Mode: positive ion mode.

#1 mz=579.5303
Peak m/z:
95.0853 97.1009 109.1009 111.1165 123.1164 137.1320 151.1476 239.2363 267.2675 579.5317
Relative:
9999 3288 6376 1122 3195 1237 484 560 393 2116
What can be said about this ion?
Composition C37H71O4+; not identified further. Class: Glycerolipids. Eluted at 57.9 min.
Assigned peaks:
- 95.0853 C7H11+
- 97.1009 C7H13+
- 109.1009 C8H13+
- 111.1165 C8H15+
- 123.1164 C9H15+
- 137.1320 C10H17+
- 151.1476 C11H19+
- 239.2363 C16H31O+
- 579.5317 C37H71O4+ precursor

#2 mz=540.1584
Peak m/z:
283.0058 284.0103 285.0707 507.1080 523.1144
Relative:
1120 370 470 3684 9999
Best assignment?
No annotation. Eluted at 55.3 min.

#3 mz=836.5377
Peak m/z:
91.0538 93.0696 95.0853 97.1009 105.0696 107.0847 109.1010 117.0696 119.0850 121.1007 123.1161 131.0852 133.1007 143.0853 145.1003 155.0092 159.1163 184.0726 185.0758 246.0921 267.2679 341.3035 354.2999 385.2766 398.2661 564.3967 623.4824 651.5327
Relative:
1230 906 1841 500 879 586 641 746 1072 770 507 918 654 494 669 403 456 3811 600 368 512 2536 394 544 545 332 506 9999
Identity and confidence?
phosphatidylserine; PS 40:6; C46H78NO10P; [M+H]+. Eluted at 52.1 min.
Assigned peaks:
- 91.0538 C7H7+
- 93.0696 C7H9+
- 95.0853 C7H11+
- 97.1009 C7H13+
- 105.0696 C8H9+
- 107.0847 C8H11+
- 109.1010 C8H13+
- 117.0696 C9H9+
- 119.0850 C9H11+
- 121.1007 C9H13+
- 123.1161 C9H15+
- 131.0852 C10H11+
- 133.1007 C10H13+
- 143.0853 C11H11+
- 145.1003 C11H13+
- 155.0092 C3H8O5P+
- 159.1163 C12H15+
- 267.2679 C18H35O+
- 341.3035 C21H41O3+
- 623.4824 C44H63O2+

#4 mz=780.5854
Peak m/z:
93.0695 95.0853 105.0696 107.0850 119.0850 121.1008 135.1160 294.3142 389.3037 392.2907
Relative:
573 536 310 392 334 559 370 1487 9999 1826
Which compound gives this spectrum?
Composition C45H83NO7P+; not identified further. Class: Glycerophospholipids. Eluted at 59.6 min.
Assigned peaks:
- 93.0695 C7H9+
- 95.0853 C7H11+
- 121.1008 C9H13+
- 294.3142 C20H40N+
- 389.3037 C25H41O3+
- 392.2907 C20H43NO4P+

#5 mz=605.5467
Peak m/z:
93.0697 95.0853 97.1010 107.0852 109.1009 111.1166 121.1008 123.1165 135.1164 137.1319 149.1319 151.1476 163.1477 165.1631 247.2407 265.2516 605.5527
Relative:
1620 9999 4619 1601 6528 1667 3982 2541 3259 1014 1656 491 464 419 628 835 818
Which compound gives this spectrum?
C39H73O4+; most likely C39H74O5 as [M+H-H2O]+. No structure assigned. Class: Glycerolipids. Eluted at 52.9 min.
Assigned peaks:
- 93.0697 C7H9+
- 95.0853 C7H11+
- 97.1010 C7H13+
- 107.0852 C8H11+
- 109.1009 C8H13+
- 111.1166 C8H15+
- 121.1008 C9H13+
- 123.1165 C9H15+
- 135.1164 C10H15+
- 137.1319 C10H17+
- 149.1319 C11H17+
- 151.1476 C11H19+
- 163.1477 C12H19+
- 165.1631 C12H21+
- 247.2407 C18H31+
- 265.2516 C18H33O+
- 605.5527 C39H73O4+ precursor

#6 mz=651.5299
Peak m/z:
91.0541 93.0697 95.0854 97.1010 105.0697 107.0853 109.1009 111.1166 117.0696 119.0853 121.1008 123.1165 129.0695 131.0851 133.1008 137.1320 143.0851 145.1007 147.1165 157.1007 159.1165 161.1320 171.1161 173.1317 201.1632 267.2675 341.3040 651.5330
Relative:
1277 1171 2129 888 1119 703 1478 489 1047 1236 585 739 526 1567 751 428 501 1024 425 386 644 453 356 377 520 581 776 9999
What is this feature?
Composition C43H71O4+; not identified further. Class: Glycerolipids. Eluted at 51.0 min.
Assigned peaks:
- 91.0541 C7H7+
- 93.0697 C7H9+
- 95.0854 C7H11+
- 97.1010 C7H13+
- 105.0697 C8H9+
- 107.0853 C8H11+
- 109.1009 C8H13+
- 111.1166 C8H15+
- 117.0696 C9H9+
- 119.0853 C9H11+
- 121.1008 C9H13+
- 123.1165 C9H15+
- 129.0695 C10H9+
- 131.0851 C10H11+
- 133.1008 C10H13+
- 137.1320 C10H17+
- 143.0851 C11H11+
- 145.1007 C11H13+
- 147.1165 C11H15+
- 157.1007 C12H13+
- 159.1165 C12H15+
- 161.1320 C12H17+
- 171.1161 C13H15+
- 173.1317 C13H17+
- 201.1632 C15H21+
- 267.2675 C18H35O+
- 341.3040 C21H41O3+
- 651.5330 C43H71O4+ precursor

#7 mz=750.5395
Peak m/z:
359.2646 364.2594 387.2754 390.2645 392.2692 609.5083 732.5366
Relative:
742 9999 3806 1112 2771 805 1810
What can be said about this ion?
Composition C43H77NO7P+; not identified further. Class: Glycerophospholipids. Eluted at 56.1 min.
Assigned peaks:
- 364.2594 C18H39NO4P+
- 387.2754 C24H37NO3+•
- 390.2645 C23H36NO4+

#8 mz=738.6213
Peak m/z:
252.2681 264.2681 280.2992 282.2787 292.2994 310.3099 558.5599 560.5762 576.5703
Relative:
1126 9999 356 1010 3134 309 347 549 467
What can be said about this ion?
C44H84NO7+; most likely C44H85NO8 as [M+H-H2O]+. No structure assigned. Class: Sphingolipids. Eluted at 58.3 min.
Assigned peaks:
- 252.2681 C17H34N+
- 264.2681 C18H34N+
- 282.2787 C18H36NO+
- 292.2994 C20H38N+
- 560.5762 C38H74NO+
- 576.5703 C38H74NO2+

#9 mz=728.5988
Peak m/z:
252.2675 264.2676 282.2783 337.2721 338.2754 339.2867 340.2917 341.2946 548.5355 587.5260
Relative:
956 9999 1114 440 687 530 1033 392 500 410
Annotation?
Head-group and chain ions give hexosylceramide: HexCer 18:1;O2/18:0, C42H81NO8, [M+H]+. Eluted at 55.4 min.
Assigned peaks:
- 252.2675 C17H34N+
- 264.2676 C18H34N+
- 282.2783 C18H36NO+
- 337.2721 C21H37O3+

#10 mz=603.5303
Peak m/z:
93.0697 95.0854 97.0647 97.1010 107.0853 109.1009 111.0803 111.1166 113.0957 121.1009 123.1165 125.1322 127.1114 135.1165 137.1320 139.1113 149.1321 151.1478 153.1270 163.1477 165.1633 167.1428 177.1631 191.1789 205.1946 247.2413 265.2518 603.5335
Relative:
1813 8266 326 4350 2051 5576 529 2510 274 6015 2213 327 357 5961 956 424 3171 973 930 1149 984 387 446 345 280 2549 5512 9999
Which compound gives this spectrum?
Composition C39H71O4+; not identified further. Class: Glycerolipids. Eluted at 55.9 min.
Assigned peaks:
- 93.0697 C7H9+
- 95.0854 C7H11+
- 97.1010 C7H13+
- 107.0853 C8H11+
- 109.1009 C8H13+
- 111.0803 C7H11O+
- 111.1166 C8H15+
- 121.1009 C9H13+
- 123.1165 C9H15+
- 127.1114 C8H15O+
- 135.1165 C10H15+
- 137.1320 C10H17+
- 139.1113 C9H15O+
- 149.1321 C11H17+
- 151.1478 C11H19+
- 153.1270 C10H17O+
- 163.1477 C12H19+
- 165.1633 C12H21+
- 167.1428 C11H19O+
- 177.1631 C13H21+
- 191.1789 C14H23+
- 247.2413 C18H31+
- 265.2518 C18H33O+
- 603.5335 C39H71O4+ precursor

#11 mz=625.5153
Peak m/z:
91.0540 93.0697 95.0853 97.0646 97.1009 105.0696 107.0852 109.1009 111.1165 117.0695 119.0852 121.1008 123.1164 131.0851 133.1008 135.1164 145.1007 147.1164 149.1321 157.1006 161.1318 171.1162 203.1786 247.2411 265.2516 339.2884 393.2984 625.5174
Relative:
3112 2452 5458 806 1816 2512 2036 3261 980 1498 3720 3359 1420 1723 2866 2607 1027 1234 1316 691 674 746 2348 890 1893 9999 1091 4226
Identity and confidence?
C41H69O4+; most likely C41H70O5 as [M+H-H2O]+. No structure assigned. Class: Glycerolipids. Eluted at 53.2 min.
Assigned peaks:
- 91.0540 C7H7+
- 93.0697 C7H9+
- 95.0853 C7H11+
- 97.0646 C6H9O+
- 97.1009 C7H13+
- 105.0696 C8H9+
- 107.0852 C8H11+
- 109.1009 C8H13+
- 111.1165 C8H15+
- 117.0695 C9H9+
- 119.0852 C9H11+
- 121.1008 C9H13+
- 123.1164 C9H15+
- 131.0851 C10H11+
- 133.1008 C10H13+
- 135.1164 C10H15+
- 145.1007 C11H13+
- 147.1164 C11H15+
- 149.1321 C11H17+
- 157.1006 C12H13+
- 161.1318 C12H17+
- 171.1162 C13H15+
- 203.1786 C15H23+
- 247.2411 C18H31+
- 265.2516 C18H33O+
- 339.2884 C21H39O3+
- 393.2984 C24H41O4+
- 625.5174 C41H69O4+ precursor

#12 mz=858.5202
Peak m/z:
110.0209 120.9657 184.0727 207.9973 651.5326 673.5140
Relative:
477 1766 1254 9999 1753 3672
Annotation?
C46H78NNaO10P+; most likely C46H78NO10P as [M+Na]+. No structure assigned. Class: Glycerophospholipids. Eluted at 50.5 min.
Assigned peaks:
- 110.0209 C3H5NNaO2+
- 207.9973 C3H8NNaO6P+

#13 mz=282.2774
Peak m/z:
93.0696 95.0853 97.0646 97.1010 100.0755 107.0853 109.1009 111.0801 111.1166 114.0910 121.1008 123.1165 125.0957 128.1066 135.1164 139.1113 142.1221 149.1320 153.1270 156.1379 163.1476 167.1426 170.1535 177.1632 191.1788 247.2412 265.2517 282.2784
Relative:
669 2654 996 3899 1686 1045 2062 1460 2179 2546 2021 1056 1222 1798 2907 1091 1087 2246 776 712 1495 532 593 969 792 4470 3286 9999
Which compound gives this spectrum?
Composition C18H36NO+; not identified further. Class: Fatty Acyls. Eluted at 58.4 min.
Assigned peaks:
- 93.0696 C7H9+
- 95.0853 C7H11+
- 97.0646 C6H9O+
- 97.1010 C7H13+
- 100.0755 C5H10NO+
- 107.0853 C8H11+
- 109.1009 C8H13+
- 111.0801 C7H11O+
- 111.1166 C8H15+
- 114.0910 C6H12NO+
- 121.1008 C9H13+
- 123.1165 C9H15+
- 125.0957 C8H13O+
- 128.1066 C7H14NO+
- 135.1164 C10H15+
- 139.1113 C9H15O+
- 142.1221 C8H16NO+
- 149.1320 C11H17+
- 153.1270 C10H17O+
- 156.1379 C9H18NO+
- 167.1426 C11H19O+
- 170.1535 C10H20NO+
- 247.2412 C18H31+
- 265.2517 C18H33O+
- 282.2784 C18H36NO+ precursor

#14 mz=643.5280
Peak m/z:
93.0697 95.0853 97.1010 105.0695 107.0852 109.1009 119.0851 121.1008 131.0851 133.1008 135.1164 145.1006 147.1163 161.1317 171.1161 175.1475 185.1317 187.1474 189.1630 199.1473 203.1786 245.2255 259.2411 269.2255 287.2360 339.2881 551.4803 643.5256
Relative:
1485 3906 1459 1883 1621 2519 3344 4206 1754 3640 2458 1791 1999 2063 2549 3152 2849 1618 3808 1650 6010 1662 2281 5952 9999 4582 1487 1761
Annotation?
C41H71O5+; most likely C41H70O5 as [M+H]+. No structure assigned. Class: Glycerolipids. Eluted at 59.0 min.
Assigned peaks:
- 93.0697 C7H9+
- 95.0853 C7H11+
- 97.1010 C7H13+
- 105.0695 C8H9+
- 107.0852 C8H11+
- 109.1009 C8H13+
- 119.0851 C9H11+
- 121.1008 C9H13+
- 131.0851 C10H11+
- 133.1008 C10H13+
- 135.1164 C10H15+
- 145.1006 C11H13+
- 147.1163 C11H15+
- 161.1317 C12H17+
- 171.1161 C13H15+
- 175.1475 C13H19+
- 185.1317 C14H17+
- 187.1474 C14H19+
- 189.1630 C14H21+
- 199.1473 C15H19+
- 203.1786 C15H23+
- 245.2255 C18H29+
- 259.2411 C19H31+
- 269.2255 C20H29+
- 287.2360 C20H31O+
- 339.2881 C21H39O3+
- 551.4803 C38H63O2+
- 643.5256 C41H71O5+ precursor

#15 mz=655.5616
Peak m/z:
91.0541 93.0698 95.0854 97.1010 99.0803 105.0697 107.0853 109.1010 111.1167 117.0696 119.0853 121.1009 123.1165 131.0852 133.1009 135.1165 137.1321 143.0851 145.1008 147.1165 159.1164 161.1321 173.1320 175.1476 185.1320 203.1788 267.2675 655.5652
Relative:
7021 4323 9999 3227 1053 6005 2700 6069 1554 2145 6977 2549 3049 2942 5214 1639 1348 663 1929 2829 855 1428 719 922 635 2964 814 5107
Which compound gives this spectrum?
C43H75O4+; most likely C43H76O5 as [M+H-H2O]+. No structure assigned. Class: Glycerolipids. Eluted at 58.0 min.
Assigned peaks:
- 91.0541 C7H7+
- 93.0698 C7H9+
- 95.0854 C7H11+
- 97.1010 C7H13+
- 99.0803 C6H11O+
- 105.0697 C8H9+
- 107.0853 C8H11+
- 109.1010 C8H13+
- 111.1167 C8H15+
- 117.0696 C9H9+
- 119.0853 C9H11+
- 121.1009 C9H13+
- 123.1165 C9H15+
- 131.0852 C10H11+
- 133.1009 C10H13+
- 135.1165 C10H15+
- 137.1321 C10H17+
- 143.0851 C11H11+
- 145.1008 C11H13+
- 147.1165 C11H15+
- 159.1164 C12H15+
- 161.1321 C12H17+
- 173.1320 C13H17+
- 175.1476 C13H19+
- 185.1320 C14H17+
- 203.1788 C15H23+
- 267.2675 C18H35O+
- 655.5652 C43H75O4+ precursor

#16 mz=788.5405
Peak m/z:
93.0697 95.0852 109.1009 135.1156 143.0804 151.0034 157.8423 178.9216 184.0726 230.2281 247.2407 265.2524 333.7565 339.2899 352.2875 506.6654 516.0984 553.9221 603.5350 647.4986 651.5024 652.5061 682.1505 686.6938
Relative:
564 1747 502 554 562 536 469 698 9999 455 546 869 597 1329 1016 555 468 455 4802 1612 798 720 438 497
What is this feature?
Fragments are those of a phosphatidylserine. Mass fits PS 36:2, C42H78NO10P, as [M+H]+. Eluted at 50.3 min.
Assigned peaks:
- 93.0697 C7H9+
- 95.0852 C7H11+
- 109.1009 C8H13+
- 135.1156 C10H15+
- 247.2407 C18H31+
- 265.2524 C18H33O+
- 339.2899 C21H39O3+
- 603.5350 C39H71O4+
- 647.4986 C36H72O7P+
- 652.5061 C38H71NO5P+

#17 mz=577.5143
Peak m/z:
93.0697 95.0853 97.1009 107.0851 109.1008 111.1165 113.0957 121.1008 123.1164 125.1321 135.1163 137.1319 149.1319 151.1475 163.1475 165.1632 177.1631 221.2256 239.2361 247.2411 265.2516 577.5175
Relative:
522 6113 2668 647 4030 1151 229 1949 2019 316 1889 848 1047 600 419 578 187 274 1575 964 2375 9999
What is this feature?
Composition C37H69O4+; not identified further. Class: Glycerolipids. Eluted at 55.4 min.
Assigned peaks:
- 93.0697 C7H9+
- 95.0853 C7H11+
- 97.1009 C7H13+
- 107.0851 C8H11+
- 109.1008 C8H13+
- 111.1165 C8H15+
- 121.1008 C9H13+
- 123.1164 C9H15+
- 125.1321 C9H17+
- 135.1163 C10H15+
- 137.1319 C10H17+
- 149.1319 C11H17+
- 151.1475 C11H19+
- 163.1475 C12H19+
- 165.1632 C12H21+
- 221.2256 C16H29+
- 239.2361 C16H31O+
- 247.2411 C18H31+
- 265.2516 C18H33O+
- 577.5175 C37H69O4+ precursor

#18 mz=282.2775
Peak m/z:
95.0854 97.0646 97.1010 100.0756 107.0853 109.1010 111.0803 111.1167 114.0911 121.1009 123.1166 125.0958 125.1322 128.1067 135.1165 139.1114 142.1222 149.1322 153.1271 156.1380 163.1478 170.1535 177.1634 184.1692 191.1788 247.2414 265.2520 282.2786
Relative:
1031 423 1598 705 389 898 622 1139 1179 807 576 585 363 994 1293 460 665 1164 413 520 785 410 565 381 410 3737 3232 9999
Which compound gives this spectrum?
Composition C18H36NO+; not identified further. Class: Fatty Acyls. Eluted at 59.4 min.
Assigned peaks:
- 95.0854 C7H11+
- 97.0646 C6H9O+
- 97.1010 C7H13+
- 100.0756 C5H10NO+
- 107.0853 C8H11+
- 109.1010 C8H13+
- 111.0803 C7H11O+
- 111.1167 C8H15+
- 114.0911 C6H12NO+
- 121.1009 C9H13+
- 123.1166 C9H15+
- 125.0958 C8H13O+
- 125.1322 C9H17+
- 128.1067 C7H14NO+
- 135.1165 C10H15+
- 139.1114 C9H15O+
- 142.1222 C8H16NO+
- 149.1322 C11H17+
- 153.1271 C10H17O+
- 156.1380 C9H18NO+
- 170.1535 C10H20NO+
- 184.1692 C11H22NO+
- 247.2414 C18H31+
- 265.2520 C18H33O+
- 282.2786 C18H36NO+ precursor

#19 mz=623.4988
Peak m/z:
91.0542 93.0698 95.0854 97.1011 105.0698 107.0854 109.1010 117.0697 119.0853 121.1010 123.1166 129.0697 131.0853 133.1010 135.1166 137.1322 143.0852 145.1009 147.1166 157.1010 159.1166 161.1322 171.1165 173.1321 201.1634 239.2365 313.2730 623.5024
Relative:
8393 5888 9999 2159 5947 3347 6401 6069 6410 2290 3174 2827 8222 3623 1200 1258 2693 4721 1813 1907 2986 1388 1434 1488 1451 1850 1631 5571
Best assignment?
Composition C41H67O4+; not identified further. Class: Glycerolipids. Eluted at 51.9 min.
Assigned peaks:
- 91.0542 C7H7+
- 93.0698 C7H9+
- 95.0854 C7H11+
- 97.1011 C7H13+
- 105.0698 C8H9+
- 107.0854 C8H11+
- 109.1010 C8H13+
- 117.0697 C9H9+
- 119.0853 C9H11+
- 121.1010 C9H13+
- 123.1166 C9H15+
- 129.0697 C10H9+
- 131.0853 C10H11+
- 133.1010 C10H13+
- 135.1166 C10H15+
- 137.1322 C10H17+
- 143.0852 C11H11+
- 145.1009 C11H13+
- 147.1166 C11H15+
- 157.1010 C12H13+
- 159.1166 C12H15+
- 161.1322 C12H17+
- 171.1165 C13H15+
- 173.1321 C13H17+
- 201.1634 C15H21+
- 239.2365 C16H31O+
- 313.2730 C19H37O3+
- 623.5024 C41H67O4+ precursor

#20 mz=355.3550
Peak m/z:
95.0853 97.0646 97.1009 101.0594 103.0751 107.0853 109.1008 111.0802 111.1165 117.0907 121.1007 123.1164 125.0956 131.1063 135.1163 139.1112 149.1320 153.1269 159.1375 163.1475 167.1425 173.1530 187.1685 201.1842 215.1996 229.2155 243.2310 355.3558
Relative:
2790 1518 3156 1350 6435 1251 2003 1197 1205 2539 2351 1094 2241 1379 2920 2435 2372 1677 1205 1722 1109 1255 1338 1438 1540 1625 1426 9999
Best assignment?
Composition C23H47O2+; not identified further. Class: Fatty Acyls. Eluted at 56.0 min.
Assigned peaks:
- 95.0853 C7H11+
- 97.0646 C6H9O+
- 97.1009 C7H13+
- 101.0594 C5H9O2+
- 103.0751 C5H11O2+
- 107.0853 C8H11+
- 109.1008 C8H13+
- 111.0802 C7H11O+
- 111.1165 C8H15+
- 117.0907 C6H13O2+
- 121.1007 C9H13+
- 123.1164 C9H15+
- 125.0956 C8H13O+
- 131.1063 C7H15O2+
- 135.1163 C10H15+
- 139.1112 C9H15O+
- 149.1320 C11H17+
- 153.1269 C10H17O+
- 159.1375 C9H19O2+
- 163.1475 C12H19+
- 167.1425 C11H19O+
- 173.1530 C10H21O2+
- 187.1685 C11H23O2+
- 201.1842 C12H25O2+
- 215.1996 C13H27O2+
- 229.2155 C14H29O2+
- 243.2310 C15H31O2+
- 355.3558 C23H47O2+ precursor

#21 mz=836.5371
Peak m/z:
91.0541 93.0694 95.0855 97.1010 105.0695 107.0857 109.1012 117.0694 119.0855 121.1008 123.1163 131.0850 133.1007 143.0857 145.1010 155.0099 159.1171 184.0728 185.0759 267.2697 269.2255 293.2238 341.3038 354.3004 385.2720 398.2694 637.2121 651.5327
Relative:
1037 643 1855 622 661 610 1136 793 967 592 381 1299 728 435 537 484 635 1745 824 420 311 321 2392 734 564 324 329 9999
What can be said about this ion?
[M+H]+ of PS 40:6, C46H78NO10P (rule-based lipid annotation). Eluted at 51.0 min.
Assigned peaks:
- 91.0541 C7H7+
- 93.0694 C7H9+
- 95.0855 C7H11+
- 97.1010 C7H13+
- 105.0695 C8H9+
- 107.0857 C8H11+
- 109.1012 C8H13+
- 117.0694 C9H9+
- 119.0855 C9H11+
- 121.1008 C9H13+
- 131.0850 C10H11+
- 133.1007 C10H13+
- 143.0857 C11H11+
- 145.1010 C11H13+
- 155.0099 C3H8O5P+
- 159.1171 C12H15+
- 341.3038 C21H41O3+
- 354.3004 C21H40NO3+

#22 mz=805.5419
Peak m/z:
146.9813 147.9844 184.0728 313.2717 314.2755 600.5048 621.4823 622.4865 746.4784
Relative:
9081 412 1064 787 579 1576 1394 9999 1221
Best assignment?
Level 4: C43H79N2O8P | [M+Na]+. Eluted at 51.3 min.
Assigned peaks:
- 146.9813 C2H5NaO4P+
- 313.2717 C19H37O3+

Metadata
Organism or sample type: Mus musculus
MS platform: LTQ Orbitrap Velos
Preparation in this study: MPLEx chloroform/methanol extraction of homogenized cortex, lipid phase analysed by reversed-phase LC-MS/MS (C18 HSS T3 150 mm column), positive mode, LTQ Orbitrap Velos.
This injection: material: brain cortex; extract: MPLEx chloroform/methanol, lipid phase; time: 4 days; method: LC-MS/MS lipidomics, positive mode, C18 150 mm; treatment: wild-type West Nile virus; strain: C57BL/6J
Title: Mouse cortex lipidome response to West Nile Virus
